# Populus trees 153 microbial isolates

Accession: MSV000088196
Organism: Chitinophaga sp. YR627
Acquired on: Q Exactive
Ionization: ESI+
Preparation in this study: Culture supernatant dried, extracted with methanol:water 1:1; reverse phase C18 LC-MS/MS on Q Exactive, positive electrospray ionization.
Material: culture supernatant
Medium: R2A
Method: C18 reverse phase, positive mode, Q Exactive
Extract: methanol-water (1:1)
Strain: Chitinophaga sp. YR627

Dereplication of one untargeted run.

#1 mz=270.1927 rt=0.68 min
strong (>30%): 270.1925 [precursor] 211.1441 [C11H19N2O2+ loss of CH5N3]
medium (5-30%): 253.1661 [C12H21N4O2+ loss of NH3] 252.0689
weak (<5%): 253.1544 224.0554 183.1492 [C10H19N2O+ loss of C2H5N3O] 116.0706 [C5H10NO2+] 212.1478 210.1600 [C11H20N3O+ loss of CH4N2O] 229.1549 182.1652 156.0656 123.0804 224.0732 254.1694 228.1704 211.1084
Annotation: Ion C12H24N5O2+, likely [M+H]+ of C12H23N5O2; structure open.
Chance of each structure for C12H23N5O2 [M+H]+: cyclo(L-Leu-Arg), CC(C)CC1NC(=O)C(CCCNC(=N)N)NC1=O (0.43) | CCC(C)C1NC(=O)C(CCCNC(=N)N)NC1=O (in silico) (0.04) | something else (0.53)

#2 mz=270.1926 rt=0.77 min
strong (>30%): 270.1924 [precursor] 211.1441 [C11H19N2O2+ loss of CH5N3]
medium (5-30%): 253.1659 [C12H21N4O2+ loss of NH3]
weak (<5%): 183.1492 [C10H19N2O+ loss of C2H5N3O] 212.1476 210.1601 [C11H20N3O+ loss of CH4N2O] 182.1652 228.1706 254.1695 225.1710
Annotation: Ion C12H24N5O2+, likely [M+H]+ of C12H23N5O2; structure open. Likely class: Carboxylic acids and derivatives.
Chance of each structure for C12H23N5O2 [M+H]+: cyclo(L-Leu-Arg), CC(C)CC1NC(=O)C(CCCNC(=N)N)NC1=O (0.43) | CCC(C)C1NC(=O)C(CCCNC(=N)N)NC1=O (in silico) (0.04) | something else (0.53)

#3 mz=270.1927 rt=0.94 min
strong (>30%): 270.1926 [precursor] 211.1442 [C11H19N2O2+ loss of CH5N3]
medium (5-30%): 183.1129 [C9H15N2O2+ loss of C3H9N3] 253.1660 [C12H21N4O2+ loss of NH3] 229.1184 229.0820
weak (<5%): 118.0863 [C5H12NO2+] 183.1493 [C10H19N2O+ loss of C2H5N3O] 210.1601 [C11H20N3O+ loss of CH4N2O] 211.1079 212.1476 182.1653 228.1710 184.1163 254.1701 229.1547 116.0708 123.0804
Annotation: Ion C12H24N5O2+, likely [M+H]+ of C12H23N5O2; structure open.
Chance of each structure for C12H23N5O2 [M+H]+: cyclo(L-Leu-Arg), CC(C)CC1NC(=O)C(CCCNC(=N)N)NC1=O (0.50) | CCC(C)C1NC(=O)C(CCCNC(=N)N)NC1=O (in silico) (0.06) | something else (0.44)

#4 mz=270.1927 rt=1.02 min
strong (>30%): 270.1925 [precursor] 211.1442 [C11H19N2O2+ loss of CH5N3]
medium (5-30%): 183.1129 [C9H15N2O2+ loss of C3H9N3] 253.1660 [C12H21N4O2+ loss of NH3] 229.1184 118.0863 [C5H12NO2+]
weak (<5%): 229.0820 183.1493 [C10H19N2O+ loss of C2H5N3O] 253.1544 210.1601 [C11H20N3O+ loss of CH4N2O] 211.1081 212.1476 184.1163 182.1654 228.1707 168.1020 230.1223 254.1701
Annotation: Ion C12H24N5O2+, likely [M+H]+ of C12H23N5O2; structure open.
Chance of each structure for C12H23N5O2 [M+H]+: cyclo(L-Leu-Arg), CC(C)CC1NC(=O)C(CCCNC(=N)N)NC1=O (0.50) | CCC(C)C1NC(=O)C(CCCNC(=N)N)NC1=O (in silico) (0.06) | something else (0.44)

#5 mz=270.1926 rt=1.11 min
strong (>30%): 270.1927 [precursor] 211.1442 [C11H19N2O2+ loss of CH5N3]
medium (5-30%): 253.1662 [C12H21N4O2+ loss of NH3] 183.1129 [C9H15N2O2+ loss of C3H9N3] 253.1545
weak (<5%): 229.1185 183.1492 [C10H19N2O+ loss of C2H5N3O] 210.1602 [C11H20N3O+ loss of CH4N2O] 225.1232 182.0811 118.0862 [C5H12NO2+] 229.0823 116.0707 [C5H10NO2+] 212.1479 229.1545 123.0803 211.1077 236.1392
Annotation: Ion C12H24N5O2+, likely [M+H]+ of C12H23N5O2; structure open. Likely class: Carboxylic acids and derivatives.
Chance of each structure for C12H23N5O2 [M+H]+: cyclo(L-Leu-Arg), CC(C)CC1NC(=O)C(CCCNC(=N)N)NC1=O (0.10) | something else (0.90)

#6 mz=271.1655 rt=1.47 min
strong (>30%): 112.0758 [C6H10NO+] 271.1654 [precursor]
medium (5-30%): 174.1125 [C8H16NO3+ loss of C5H7NO] 225.1600 [C12H21N2O2+ loss of CH2O2]
weak (<5%): 253.1548 [C13H21N2O3+ loss of H2O] 228.1708 112.1121 113.0791 251.0476 123.0553 131.0493 128.1070 183.1129 211.1076 200.0367 123.0805 179.1541
Annotation: Ion C13H23N2O4+, likely [M+H]+ of C13H22N2O4; structure open.

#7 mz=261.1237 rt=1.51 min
strong (>30%): 261.1235 [precursor] 136.0758 [C8H10NO+]
medium (5-30%): 233.1286 [C13H17N2O2+ loss of CO] 155.0816 [C7H11N2O2+] 107.0492 [C7H7O+] 197.1285
weak (<5%): 147.0441 [C9H7O2+] 130.0863 137.0791 120.0656 154.0739 132.1019 159.0764 243.1339 188.1069 [C12H14NO+ loss of C2H3NO2] 169.0860 113.0708 [C5H9N2O+] 216.1021
Annotation: Formula C14H16N2O3, ion [M+H]+. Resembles cyclo(tyrosyl-prolyl) (C1CCC2C(O)=NC(Cc3ccc(O)cc3)C(=O)N12) but not peak for peak; possibly an isomer.

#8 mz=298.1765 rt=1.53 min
strong (>30%): 167.1544 [C10H19N2+] 195.1493 [C11H19N2O+] 298.1763 [precursor] 223.1443 [C12H19N2O2+ loss of C2H5NO2] 201.1234 [C9H17N2O3+ loss of C5H7NO]
medium (5-30%): 167.0816 [C8H11N2O2+] 196.1527 252.0869 168.1577
weak (<5%): 224.1480 211.1443 100.0757 234.0763 280.1659 123.0806 166.0864 280.1183 254.1002
Annotation: Ion formula probably C14H24N3O4+.

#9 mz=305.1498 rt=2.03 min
strong (>30%): 112.0757 [C6H10NO+] 305.1492 [precursor]
medium (5-30%): 208.0969 [C11H14NO3+ loss of C5H7NO] 259.1442 [C15H19N2O2+ loss of CH2O2] 168.1020 [C9H14NO2+] 290.0594
weak (<5%): 287.1389 241.1184 242.1390 113.0790 120.0656 146.0964 162.0916 260.1487 102.0550 265.1159 209.1005
Annotation: Ion C16H21N2O4+, likely [M+H]+ of C16H20N2O4; structure open.
Chance of each structure for C16H20N2O4 [M+H]+: CC(=O)N1CCCC1C(=O)NC(Cc1ccccc1)C(=O)O (0.23) | CC(=O)NC(Cc1ccccc1)C(=O)N1CCCC1C(=O)O (0.04) | something else (0.73)

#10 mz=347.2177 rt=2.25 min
strong (>30%): 128.1070 [C7H14NO+] 174.1125 [C8H16NO3+] 132.1019 [C6H14NO2+] 156.1020 [C8H14NO2+]
weak (<5%): 129.1103 175.1158 157.1052 133.1051 284.0767 284.1130
Annotation: Ion formula C16H31N2O6+; adduct and structure open.

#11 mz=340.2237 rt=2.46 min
strong (>30%): 209.1286 [C11H17N2O2+] 153.1388 [C9H17N2+] 181.1337 [C10H17N2O+]
medium (5-30%): 243.1705 [C12H23N2O3+ loss of C5H7NO] 340.2234 [precursor] 210.1321
weak (<5%): 182.1370 154.1420 260.0917 209.0924 244.1743 181.0978 223.1444 195.1493 132.1020 317.1288 167.1546 100.0758
Annotation: Ion C17H30N3O4+, likely [M+H]+ of C17H29N3O4; structure open.

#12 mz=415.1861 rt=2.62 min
strong (>30%): 166.0861 [C9H12NO2+] 162.0913 [C10H12NO+] 120.0807 [C8H10N+] 208.0967 [C11H14NO3+]
medium (5-30%): 190.0861 [C11H12NO2+]
weak (<5%): 163.0946 167.0894 209.1001 121.0840 103.0542
Annotation: Ion formula C22H27N2O6+; adduct and structure open.
Chance of each structure for C11H13NO3 [2M+H]+: N-acetylphenylalanine, CC(=O)NC(Cc1ccccc1)C(=O)O (0.30) | something else (0.70)

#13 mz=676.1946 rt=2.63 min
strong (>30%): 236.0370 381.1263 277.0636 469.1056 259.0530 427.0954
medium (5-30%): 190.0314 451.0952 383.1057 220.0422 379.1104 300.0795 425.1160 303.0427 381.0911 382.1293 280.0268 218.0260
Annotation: No annotation.

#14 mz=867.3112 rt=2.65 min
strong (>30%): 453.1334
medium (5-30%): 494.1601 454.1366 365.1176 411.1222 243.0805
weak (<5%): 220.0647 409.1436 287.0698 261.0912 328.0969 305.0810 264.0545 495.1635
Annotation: No confident match or formula.

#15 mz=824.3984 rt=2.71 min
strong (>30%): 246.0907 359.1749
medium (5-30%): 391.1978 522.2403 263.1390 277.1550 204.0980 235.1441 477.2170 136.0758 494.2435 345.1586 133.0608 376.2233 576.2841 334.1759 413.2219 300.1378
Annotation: Unassigned.

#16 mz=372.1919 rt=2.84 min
strong (>30%): 201.1386 [C13H17N2+] 257.1285 [C15H17N2O2+] 229.1336 [C14H17N2O+]
medium (5-30%): 275.1390 [C15H19N2O3+ loss of C5H7NO] 132.0807 [C9H10N+] 128.0706 [C6H10NO2+] 372.1917 [precursor] 202.1422
weak (<5%): 258.1321 230.1372 120.0807 276.1427 116.0706 100.0756 213.1234
Annotation: Ion C20H26N3O4+, likely [M+H]+ of C20H25N3O4; structure open.

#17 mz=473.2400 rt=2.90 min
strong (>30%): 158.0966 [C11H12N+] 298.1915 [C18H24N3O+] 185.1074 [C12H13N2+]
medium (5-30%): 196.0757 [C13H10NO+] 148.0606 [C5H10NO4+] 271.1289 [C12H19N2O5+] 326.1866 [C19H24N3O2+] 299.1239 [C13H19N2O6+] 253.1183 [C12H17N2O4+] 261.1447 [C11H21N2O5+] 213.1024 [C13H13N2O+] 141.1023 [C7H13N2O+] 156.0810 [C11H10N+] 309.1600 [C19H21N2O2+] 186.0872 [C7H12N3O3+] 299.1948 243.1339 [C11H19N2O4+] 159.0999
Annotation: Ion C24H33N4O6+, likely [M+H]+ of C24H32N4O6; structure open.

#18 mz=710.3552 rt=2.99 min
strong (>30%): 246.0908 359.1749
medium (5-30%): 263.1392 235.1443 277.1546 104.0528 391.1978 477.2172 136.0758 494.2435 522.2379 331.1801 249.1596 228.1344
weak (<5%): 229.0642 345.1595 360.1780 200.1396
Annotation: Unknown.

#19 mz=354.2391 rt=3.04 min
strong (>30%): 167.1544 [C10H19N2+] 223.1442 [C12H19N2O2+] 195.1493 [C11H19N2O+] 257.1860 [C13H25N2O3+ loss of C5H7NO]
medium (5-30%): 354.2390 [precursor] 201.1234 [C9H17N2O3+] 224.1476 168.1578
weak (<5%): 210.0763 [C10H12NO4+] 196.1526 229.1548 258.1898 241.1552 155.1180 166.0865 120.0809 211.1440 100.0757
Annotation: Ion C18H32N3O4+, likely [M+H]+ of C18H31N3O4; structure open.

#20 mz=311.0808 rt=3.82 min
strong (>30%): 311.0809 [precursor] 156.0114 [C6H6NO2S+ from *S(=O)(=O)c1ccc(N)cc1] 156.0769 [C6H10N3O2+ from *Nc1cc(OC)nc(OC)n1]
medium (5-30%): 245.1034 [C12H13N4O2+ loss of H2O2S] 218.0231 [C6H8N3O4S+ from *S(=O)(=O)Nc1cc(OC)nc(OC)n1] 108.0444 [C6H6NO+]
weak (<5%): 155.0689 157.0801 246.1069 157.0150 236.0337 133.0761 230.0801
Annotation: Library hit: Sulfadimethoxine; C12H14N4O4S; [M+H]+; COc1cc(NS(=O)(=O)c2ccc(N)cc2)nc(OC)n1.

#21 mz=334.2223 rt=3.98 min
strong (>30%): 113.0598 [C6H9O2+] 130.0653 115.0755 [C6H11O2+] 123.0805 101.0599 [C5H9O2+] 169.0860 [C9H13O3+] 111.0805 [C7H11O+]
medium (5-30%): 109.0650 [C7H9O+] 125.0598 [C7H9O2+] 293.1360 137.0963 [C9H13O+] 131.0707 139.0755 [C8H11O2+] 179.1066 [C11H15O2+] 153.0912 [C9H13O2+] 141.0910 [C8H13O2+] 121.1012 [C9H13+] 109.1013 [C8H13+]
Annotation: Ion formula C16H32NO6+; adduct and structure open.

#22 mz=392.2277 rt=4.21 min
strong (>30%): 113.0598 [C6H9O2+] 101.0598 [C5H9O2+] 123.0805 120.0808 115.0754 [C6H11O2+] 109.0649 [C7H9O+] 111.0805 [C7H11O+]
medium (5-30%): 169.0861 [C9H13O3+] 137.0962 [C9H13O+] 111.0441 [C6H7O2+] 149.0236 [C8H5O3+] 157.0860 [C8H13O3+] 234.1131 131.0704 [C6H11O3+] 153.0913 [C9H13O2+] 109.1013 [C8H13+] 171.1017 [C9H15O3+] 121.1012 [C9H13+]
Annotation: Ion formula C18H34NO8+; adduct and structure open.

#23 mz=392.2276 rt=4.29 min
strong (>30%): 113.0598 [C6H9O2+] 101.0598 [C5H9O2+] 109.0649 [C7H9O+] 115.0755 [C6H11O2+] 123.0805 169.0860 [C9H13O3+] 111.0806 [C7H11O+]
medium (5-30%): 121.1012 [C9H13+] 131.0704 [C6H11O3+] 137.0963 [C9H13O+] 157.0863 [C8H13O3+] 149.0234 [C8H5O3+] 153.0911 [C9H13O2+] 109.1012 [C8H13+] 111.0441 [C6H7O2+] 139.0755 [C8H11O2+] 141.0910 [C8H13O2+] 171.1018 [C9H15O3+]
Annotation: Ion C18H34NO8+, likely [M+NH4]+ of C18H30O8; structure open.

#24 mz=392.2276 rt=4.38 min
strong (>30%): 113.0598 [C6H9O2+] 123.0805 109.0649 [C7H9O+] 101.0598 [C5H9O2+] 115.0755 [C6H11O2+] 169.0860 [C9H13O3+]
medium (5-30%): 120.0808 111.0806 [C7H11O+] 137.0962 [C9H13O+] 131.0705 [C6H11O3+] 114.0551 111.0442 [C6H7O2+] 166.0865 [C9H12NO2+] 149.0237 [C8H5O3+] 153.0912 [C9H13O2+] 157.0860 [C8H13O3+] 141.0911 [C8H13O2+] 125.0960 [C8H13O+]
Annotation: Ion formula C18H34NO8+; adduct and structure open.

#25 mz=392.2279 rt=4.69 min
strong (>30%): 113.0598 [C6H9O2+] 123.0806 101.0598 [C5H9O2+] 115.0755 [C6H11O2+] 169.0860 [C9H13O3+] 111.0806 [C7H11O+] 109.0649 [C7H9O+]
medium (5-30%): 137.0961 [C9H13O+] 149.0233 [C8H5O3+] 157.0863 [C8H13O3+] 125.0598 [C7H9O2+] 111.0442 [C6H7O2+] 141.0910 [C8H13O2+] 171.1017 [C9H15O3+] 109.1012 [C8H13+] 121.1012 [C9H13+] 139.0755 [C8H11O2+] 107.0856 [C8H11+]
Annotation: Ion C18H34NO8+, likely [M+NH4]+ of C18H30O8; structure open.

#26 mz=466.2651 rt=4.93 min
strong (>30%): 113.0597 [C6H9O2+] 123.0805 101.0598 [C5H9O2+] 115.0754 [C6H11O2+] 109.0649 [C7H9O+] 169.0860 [C9H13O3+] 131.0705 [C6H11O3+] 111.0806 [C7H11O+]
medium (5-30%): 111.0442 [C6H7O2+] 121.1012 [C9H13+] 125.0600 [C7H9O2+] 157.0861 [C8H13O3+] 137.0962 [C9H13O+] 109.1012 [C8H13+] 139.0753 [C8H11O2+] 165.0911 [C10H13O2+] 127.0752 [C7H11O2+] 141.0909 [C8H13O2+]
Annotation: Ion C21H40NO10+, likely [M+NH4]+ of C21H36O10; structure open.

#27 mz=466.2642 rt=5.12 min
strong (>30%): 123.0805 113.0598 [C6H9O2+] 101.0598 [C5H9O2+] 115.0755 [C6H11O2+] 109.0649 [C7H9O+] 131.0705 [C6H11O3+] 111.0806 [C7H11O+] 169.0860 [C9H13O3+] 137.0963 [C9H13O+]
medium (5-30%): 157.0862 [C8H13O3+] 125.0598 [C7H9O2+] 141.0909 [C8H13O2+] 109.1013 [C8H13+] 121.1012 [C9H13+] 127.0754 [C7H11O2+] 119.0857 [C9H11+] 111.0441 [C6H7O2+] 145.0496 [C6H9O4+]
Annotation: Ion C21H40NO10+, likely [M+NH4]+ of C21H36O10; structure open.

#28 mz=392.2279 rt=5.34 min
strong (>30%): 113.0598 [C6H9O2+] 101.0598 [C5H9O2+] 123.0805 111.0805 [C7H11O+] 115.0754 [C6H11O2+] 109.0649 [C7H9O+] 149.0234 [C8H5O3+] 169.0861 [C9H13O3+]
medium (5-30%): 111.0443 [C6H7O2+] 157.0862 [C8H13O3+] 141.0912 [C8H13O2+] 139.0754 [C8H11O2+] 137.0962 [C9H13O+] 109.1012 [C8H13+] 171.1015 [C9H15O3+] 125.0597 [C7H9O2+] 121.1013 [C9H13+] 153.0911 [C9H13O2+]
Annotation: Ion C18H34NO8+, likely [M+NH4]+ of C18H30O8; structure open.

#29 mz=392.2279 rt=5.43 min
strong (>30%): 113.0598 [C6H9O2+] 123.0805 101.0598 [C5H9O2+] 111.0806 [C7H11O+] 115.0755 [C6H11O2+]
medium (5-30%): 131.0704 [C6H11O3+] 109.0649 [C7H9O+] 127.0755 [C7H11O2+] 169.0863 [C9H13O3+] 141.0912 [C8H13O2+] 121.1013 [C9H13+] 149.0235 [C8H5O3+] 111.0441 [C6H7O2+] 107.0857 [C8H11+] 137.0962 [C9H13O+] 157.0860 [C8H13O3+] 125.0600 [C7H9O2+] 153.0912 [C9H13O2+]
Annotation: Ion C18H34NO8+, likely [M+NH4]+ of C18H30O8; structure open.
